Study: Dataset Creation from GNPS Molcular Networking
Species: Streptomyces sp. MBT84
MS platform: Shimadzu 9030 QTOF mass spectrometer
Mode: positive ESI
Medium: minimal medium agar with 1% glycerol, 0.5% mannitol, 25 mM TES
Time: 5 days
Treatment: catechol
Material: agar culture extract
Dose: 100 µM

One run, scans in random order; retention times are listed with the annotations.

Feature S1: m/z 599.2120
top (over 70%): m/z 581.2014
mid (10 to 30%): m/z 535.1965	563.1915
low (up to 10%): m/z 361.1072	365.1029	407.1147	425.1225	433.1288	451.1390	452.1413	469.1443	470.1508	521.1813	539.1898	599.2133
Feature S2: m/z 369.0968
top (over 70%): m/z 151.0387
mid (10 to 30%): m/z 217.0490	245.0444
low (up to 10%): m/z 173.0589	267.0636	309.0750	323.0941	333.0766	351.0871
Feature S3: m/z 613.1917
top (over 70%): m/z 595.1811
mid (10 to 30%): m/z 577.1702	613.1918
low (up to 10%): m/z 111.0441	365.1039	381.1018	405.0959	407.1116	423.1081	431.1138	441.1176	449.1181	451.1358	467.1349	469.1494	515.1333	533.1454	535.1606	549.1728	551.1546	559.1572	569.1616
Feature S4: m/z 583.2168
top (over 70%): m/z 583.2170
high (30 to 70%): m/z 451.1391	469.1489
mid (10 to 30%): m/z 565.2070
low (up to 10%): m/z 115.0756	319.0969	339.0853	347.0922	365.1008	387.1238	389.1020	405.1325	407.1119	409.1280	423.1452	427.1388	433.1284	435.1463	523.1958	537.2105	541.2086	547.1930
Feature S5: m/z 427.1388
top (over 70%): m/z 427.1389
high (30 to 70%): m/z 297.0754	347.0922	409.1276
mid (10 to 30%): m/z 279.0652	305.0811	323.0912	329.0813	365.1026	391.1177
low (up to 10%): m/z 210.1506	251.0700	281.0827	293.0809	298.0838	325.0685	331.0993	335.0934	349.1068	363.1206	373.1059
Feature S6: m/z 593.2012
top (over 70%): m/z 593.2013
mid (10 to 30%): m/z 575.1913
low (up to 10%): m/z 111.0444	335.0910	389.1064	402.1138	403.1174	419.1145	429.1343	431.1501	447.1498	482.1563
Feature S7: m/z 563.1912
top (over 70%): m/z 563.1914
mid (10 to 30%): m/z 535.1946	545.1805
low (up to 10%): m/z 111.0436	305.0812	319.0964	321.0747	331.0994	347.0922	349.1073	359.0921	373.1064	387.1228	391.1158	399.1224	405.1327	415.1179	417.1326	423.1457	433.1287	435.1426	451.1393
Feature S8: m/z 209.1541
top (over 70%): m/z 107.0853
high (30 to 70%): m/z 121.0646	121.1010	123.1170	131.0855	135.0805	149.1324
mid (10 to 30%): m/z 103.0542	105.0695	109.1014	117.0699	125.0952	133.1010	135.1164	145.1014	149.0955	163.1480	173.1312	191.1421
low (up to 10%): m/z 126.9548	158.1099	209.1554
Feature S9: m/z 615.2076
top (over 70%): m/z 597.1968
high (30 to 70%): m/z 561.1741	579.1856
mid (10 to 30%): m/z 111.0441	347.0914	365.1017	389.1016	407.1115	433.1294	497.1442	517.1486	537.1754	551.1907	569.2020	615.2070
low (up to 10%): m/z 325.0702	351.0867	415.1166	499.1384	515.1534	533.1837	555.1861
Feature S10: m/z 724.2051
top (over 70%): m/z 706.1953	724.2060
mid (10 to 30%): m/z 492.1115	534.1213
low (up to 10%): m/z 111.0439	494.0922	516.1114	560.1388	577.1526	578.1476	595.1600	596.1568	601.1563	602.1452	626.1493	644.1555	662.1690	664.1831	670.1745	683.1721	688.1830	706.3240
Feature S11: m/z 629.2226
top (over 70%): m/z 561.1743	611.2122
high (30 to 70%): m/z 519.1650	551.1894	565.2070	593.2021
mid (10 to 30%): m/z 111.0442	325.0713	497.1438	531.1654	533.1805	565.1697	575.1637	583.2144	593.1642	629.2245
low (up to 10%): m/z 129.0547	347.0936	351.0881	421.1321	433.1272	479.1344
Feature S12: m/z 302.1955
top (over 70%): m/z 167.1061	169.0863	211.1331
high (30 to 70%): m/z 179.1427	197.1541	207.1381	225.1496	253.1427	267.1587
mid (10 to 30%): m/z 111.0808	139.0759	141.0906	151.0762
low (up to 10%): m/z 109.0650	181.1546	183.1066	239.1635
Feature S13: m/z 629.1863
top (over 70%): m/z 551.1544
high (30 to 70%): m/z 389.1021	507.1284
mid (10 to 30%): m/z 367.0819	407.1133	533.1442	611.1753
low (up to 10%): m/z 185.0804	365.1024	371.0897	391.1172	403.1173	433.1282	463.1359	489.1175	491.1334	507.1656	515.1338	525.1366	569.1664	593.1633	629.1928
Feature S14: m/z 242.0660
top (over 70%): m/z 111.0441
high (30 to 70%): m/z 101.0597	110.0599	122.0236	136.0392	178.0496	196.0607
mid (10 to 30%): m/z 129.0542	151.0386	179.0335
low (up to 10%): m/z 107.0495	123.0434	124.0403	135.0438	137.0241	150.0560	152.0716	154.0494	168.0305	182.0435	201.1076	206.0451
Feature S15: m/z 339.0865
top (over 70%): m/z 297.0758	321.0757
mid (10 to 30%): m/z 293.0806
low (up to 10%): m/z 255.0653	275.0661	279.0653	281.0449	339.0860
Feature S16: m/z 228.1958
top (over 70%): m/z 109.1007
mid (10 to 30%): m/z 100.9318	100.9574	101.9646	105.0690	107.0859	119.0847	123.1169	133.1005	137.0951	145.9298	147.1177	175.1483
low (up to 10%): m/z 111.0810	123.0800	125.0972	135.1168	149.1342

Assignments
S1 (599.2120): Likely formula C31H34O12 ([M+H]+, ion C31H35O12+). RT 7.3 min.
Peak assignments: 521.1813 C29H29O9+ loss of C2H6O3; 535.1965 C30H31O9+ loss of CH2O2 + H2O; 563.1915 C31H31O10+ loss of 2 H2O; 581.2014 C31H33O11+ loss of H2O; 599.2133 C31H35O12+ precursor
S2 (369.0968): Ion formula C20H17O7+; adduct and structure open. (p = 1.00). RT 5.8 min.
Peak assignments: 151.0387 C8H7O3+; 217.0490 C12H9O4+ loss of C8H8O3; 245.0444 C13H9O5+ loss of C7H8O2; 333.0766 C20H13O5+ loss of 2 H2O; 351.0871 C20H15O6+ loss of H2O
S3 (613.1917): Likely formula C31H32O13 ([M+H]+, ion C31H33O13+). (p = 0.85). RT 7.5 min.
Peak assignments: 111.0441 C6H7O2+; 423.1081 C23H19O8+ loss of C8H14O5; 441.1176 C23H21O9+ loss of C8H12O4; 467.1349 C25H23O9+ loss of C6H10O4; 469.1494 C25H25O9+ loss of C6H8O4; 533.1454 C29H25O10+ loss of C2H8O3; 549.1728 C30H29O10+ loss of CH2O2 + H2O; 551.1546 C29H27O11+ loss of C2H6O2; 577.1702 C31H29O11+ loss of 2 H2O; 595.1811 C31H31O12+ loss of H2O; 613.1918 C31H33O13+ precursor
S4 (583.2168): Ion formula C31H35O11+; adduct and structure open. RT 6.8 min.
Peak assignments: 115.0756 C6H11O2+; 339.0853 C19H15O6+; 365.1008 C21H17O6+; 389.1020 C23H17O6+ loss of C8H18O5; 409.1280 C23H21O7+ loss of C8H14O4; 423.1452 C24H23O7+ loss of C7H12O4; 433.1284 C25H21O7+ loss of C6H14O4; 451.1391 C25H23O8+ loss of C6H12O3; 469.1489 C25H25O9+ loss of C6H10O2; 523.1958 C29H31O9+ loss of C2H4O2; 537.2105 C30H33O9+ loss of CH2O2; 565.2070 C31H33O10+ loss of H2O; 583.2170 C31H35O11+ precursor
S5 (427.1388): Ion formula C23H23O8+; adduct and structure open. RT 5.7 min.
Peak assignments: 251.0700 C16H11O3+ loss of C7H12O5; 279.0652 C17H11O4+ loss of C6H12O4; 293.0809 C18H13O4+ loss of C5H10O4; 297.0754 C17H13O5+ loss of C6H10O3; 305.0811 C19H13O4+ loss of C4H10O4; 323.0912 C19H15O5+ loss of C4H8O3; 329.0813 C21H13O4+ loss of C2H10O4; 347.0922 C21H15O5+ loss of C2H8O3; 349.1068 C21H17O5+ loss of C2H6O3; 365.1026 C21H17O6+ loss of C2H6O2; 373.1059 C23H17O5+ loss of 3 H2O; 391.1177 C23H19O6+ loss of 2 H2O; 409.1276 C23H21O7+ loss of H2O; 427.1389 C23H23O8+ precursor
S6 (593.2012): Likely formula C32H32O11 ([M+H]+, ion C32H33O11+). RT 7.2 min.
Peak assignments: 111.0444 C6H7O2+; 335.0910 C20H15O5+; 389.1064 C16H21O11+; 402.1138 C17H22O11+•; 429.1343 C26H21O6+ loss of C6H12O5; 431.1501 C26H23O6+ loss of C6H10O5; 575.1913 C32H31O10+ loss of H2O; 593.2013 C32H33O11+ precursor
Structure candidates for C32H32O11 [M+H]+, most likely first: Grincamycin M, COc1cc2c(c3c1CC(C)(O)CC3=O)C(=O)c1ccc(C3CC4OC5CC(=O)C(C)OC5OC4C(C)O3)c(O)c1C2=O: 0.20; none of these: 0.80
S7 (563.1912): Tentative composition C31H31O10+. RT 6.5 min.
Peak assignments: 111.0436 C6H7O2+; 305.0812 C19H13O4+; 319.0964 C20H15O4+; 321.0747 C19H13O5+; 347.0922 C21H15O5+; 349.1073 C21H17O5+; 359.0921 C22H15O5+; 373.1064 C23H17O5+ loss of C8H14O5; 387.1228 C24H19O5+ loss of C7H12O5; 391.1158 C23H19O6+ loss of C8H12O4; 399.1224 C25H19O5+ loss of C6H12O5; 405.1327 C24H21O6+ loss of C7H10O4; 415.1179 C25H19O6+ loss of C6H12O4; 417.1326 C25H21O6+ loss of C6H10O4; 433.1287 C25H21O7+ loss of C6H10O3; 435.1426 C25H23O7+ loss of C6H8O3; 451.1393 C25H23O8+ loss of C6H8O2; 535.1946 C30H31O9+ loss of CO; 545.1805 C31H29O9+ loss of H2O; 563.1914 C31H31O10+ precursor
S8 (209.1541): Ion formula C13H21O2+; adduct and structure open. (p = 1.00). RT 6.1 min.
Peak assignments: 103.0542 C8H7+ loss of C5H14O2; 105.0695 C8H9+ loss of C5H12O2; 107.0853 C8H11+ loss of C5H10O2; 109.1014 C8H13+ loss of C5H8O2; 121.0646 C8H9O+ loss of C5H12O; 121.1010 C9H13+ loss of C4H8O2; 123.1170 C9H15+ loss of C4H6O2; 125.0952 C8H13O+ loss of C5H8O; 131.0855 C10H11+ loss of C3H10O2; 133.1010 C10H13+ loss of C3H8O2; 135.0805 C9H11O+ loss of C4H10O; 135.1164 C10H15+ loss of C3H6O2; 145.1014 C11H13+ loss of C2H8O2; 149.0955 C10H13O+ loss of C3H8O; 149.1324 C11H17+ loss of C2H4O2; 163.1480 C12H19+ loss of CH2O2; 191.1421 C13H19O+ loss of H2O; 209.1554 C13H21O2+ precursor
Structure candidates for C13H20O2 [M+H]+, most likely first: CC(=O)C=CC12OC1(C)CCCC2(C)C: 0.34; none of these: 0.66
S9 (615.2076): Likely formula C31H34O13 ([M+H]+, ion C31H35O13+). (p = 0.95). RT 6.3 min.
Peak assignments: 111.0441 C6H7O2+; 325.0702 C18H13O6+; 347.0914 C21H15O5+; 351.0867 C20H15O6+; 365.1017 C21H17O6+; 389.1016 C23H17O6+; 407.1115 C23H19O7+; 433.1294 C25H21O7+ loss of C6H14O6; 497.1442 C26H25O10+ loss of C5H10O3; 499.1384 C29H23O8+ loss of C2H12O5; 515.1534 C26H27O11+ loss of C5H8O2; 517.1486 C29H25O9+ loss of C2H10O4; 537.1754 C29H29O10+ loss of C2H6O3; 551.1907 C30H31O10+ loss of CH2O2 + H2O; 555.1861 C29H31O11+ loss of C2H4O2; 561.1741 C31H29O10+ loss of 3 H2O; 569.2020 C30H33O11+ loss of CH2O2; 579.1856 C31H31O11+ loss of 2 H2O; 597.1968 C31H33O12+ loss of H2O; 615.2070 C31H35O13+ precursor
S10 (724.2051): Formula only (level 4): C30H36F3NO16, [M+H]+. RT 6.5 min.
Peak assignments: 111.0439 C6H7O2+; 516.1114 C22H21F3NO10+; 534.1213 C22H23F3NO11+ loss of C8H14O5; 578.1476 C24H27F3NO12+ loss of C6H10O4; 688.1830 C30H33F3NO14+ loss of 2 H2O; 706.1953 C30H35F3NO15+ loss of H2O; 724.2060 C30H37F3NO16+ precursor
S11 (629.2226): Likely formula C32H36O13 ([M+H]+, ion C32H37O13+). RT 6.6 min.
Peak assignments: 111.0442 C6H7O2+; 129.0547 C6H9O3+; 325.0713 C18H13O6+; 421.1321 C17H25O12+; 433.1272 C25H21O7+ loss of C7H16O6; 479.1344 C26H23O9+ loss of C6H14O4; 497.1438 C26H25O10+ loss of C6H12O3; 519.1650 C29H27O9+ loss of C3H10O4; 531.1654 C30H27O9+ loss of C2H10O4; 533.1805 C30H29O9+ loss of C2H8O4; 551.1894 C30H31O10+ loss of C2H6O3; 561.1743 C31H29O10+ loss of CH8O3; 565.1697 C30H29O11+ loss of C2H8O2; 565.2070 C31H33O10+ loss of CH2O2 + H2O; 583.2144 C31H35O11+ loss of CH2O2; 593.2021 C32H33O11+ loss of 2 H2O; 611.2122 C32H35O12+ loss of H2O; 629.2245 C32H37O13+ precursor
S12 (302.1955): Likely formula C15H24O5 ([M+NH4]+, ion C15H28NO5+). RT 8.5 min.
Peak assignments: 109.0650 C7H9O+ loss of C8H19NO4; 111.0808 C7H11O+ loss of C8H17NO4; 139.0759 C8H11O2+ loss of C7H17NO3; 141.0906 C8H13O2+ loss of C7H15NO3; 151.0762 C9H11O2+ loss of C6H17NO3; 167.1061 C10H15O2+ loss of C5H13NO3; 169.0863 C9H13O3+ loss of C6H15NO2; 179.1427 C12H19O+ loss of C3H9NO4; 197.1541 C12H21O2+ loss of C3H7NO3; 207.1381 C13H19O2+ loss of C2H9NO3; 211.1331 C12H19O3+ loss of C3H9NO2; 239.1635 C14H23O3+ loss of CH5NO2; 253.1427 C14H21O4+ loss of CH7NO; 267.1587 C15H23O4+ loss of H2O + NH3
S13 (629.1863): Likely formula C31H32O14 ([M+H]+, ion C31H33O14+). RT 7.4 min.
Peak assignments: 365.1024 C21H17O6+; 367.0819 C20H15O7+; 371.0897 C23H15O5+; 389.1021 C23H17O6+; 407.1133 C23H19O7+; 433.1282 C25H21O7+ loss of C6H12O7; 507.1284 C27H23O10+ loss of C4H10O4; 533.1442 C29H25O10+ loss of C2H8O4; 551.1544 C29H27O11+ loss of C2H6O3; 569.1664 C29H29O12+ loss of C2H4O2; 611.1753 C31H31O13+ loss of H2O; 629.1928 C31H33O14+ precursor
Structure candidates for C31H32O14 [M+H]+, most likely first: Vineomycin F, CC(=O)OC1OC2C(C)OC(c3ccc4c(c3O)C(=O)c3ccc(CC(C)(O)CC(=O)O)c(O)c3C4=O)CC2OC1CC(=O)O: 0.23; none of these: 0.77
S14 (242.0660): Likely formula C10H11NO6 ([M+H]+, ion C10H12NO6+). RT 6.3 min.
Peak assignments: 101.0597 C5H9O2+ loss of C5H3NO4; 107.0495 C7H7O+ loss of C3H5NO5; 110.0599 C6H8NO+ loss of C4H4O5; 111.0441 C6H7O2+ loss of C4H5NO4; 122.0236 C6H4NO2+ loss of C4H8O4; 123.0434 C7H7O2+ loss of C3H5NO4; 129.0542 C6H9O3+ loss of C4H3NO3; 135.0438 C8H7O2+ loss of C2H5NO4; 136.0392 C7H6NO2+ loss of C3H6O4; 137.0241 C7H5O3+ loss of C3H7NO3; 151.0386 C8H7O3+ loss of C2H5NO3; 154.0494 C7H8NO3+ loss of C3H4O3; 178.0496 C9H8NO3+ loss of CH2O2 + H2O; 179.0335 C9H7O4+ loss of CH5NO2; 196.0607 C9H10NO4+ loss of CH2O2; 206.0451 C10H8NO4+ loss of 2 H2O
S15 (339.0865): [M+H]+, C19H14O6, CC1(O)CC(=O)c2c(cc(O)c3c2C(=O)c2cccc(O)c2C3=O)C1, Rabelomycin [level 2]. (Phenylpropanoids and polyketides / Angucyclines). RT 6.2 min.
Peak assignments: 255.0653 C15H11O4+ loss of C4H4O2; 279.0653 C17H11O4+ loss of C2H4O2; 293.0806 C18H13O4+ loss of CH2O2; 297.0758 C17H13O5+ loss of C2H2O; 321.0757 C19H13O5+ loss of H2O; 339.0860 C19H15O6+ precursor
S16 (228.1958): Ion formula C13H26NO2+; adduct and structure open. (p = 1.00). RT 6.6 min.
Peak assignments: 105.0690 C8H9+ loss of C5H17NO2; 107.0859 C8H11+ loss of C5H15NO2; 109.1007 C8H13+ loss of C5H13NO2; 111.0810 C7H11O+ loss of C6H15NO; 119.0847 C9H11+ loss of C4H15NO2; 123.0800 C8H11O+ loss of C5H15NO; 123.1169 C9H15+ loss of C4H11NO2; 133.1005 C10H13+ loss of C3H13NO2; 135.1168 C10H15+ loss of C3H11NO2; 147.1177 C11H15+ loss of C2H11NO2; 175.1483 C13H19+ loss of 2 H2O + NH3
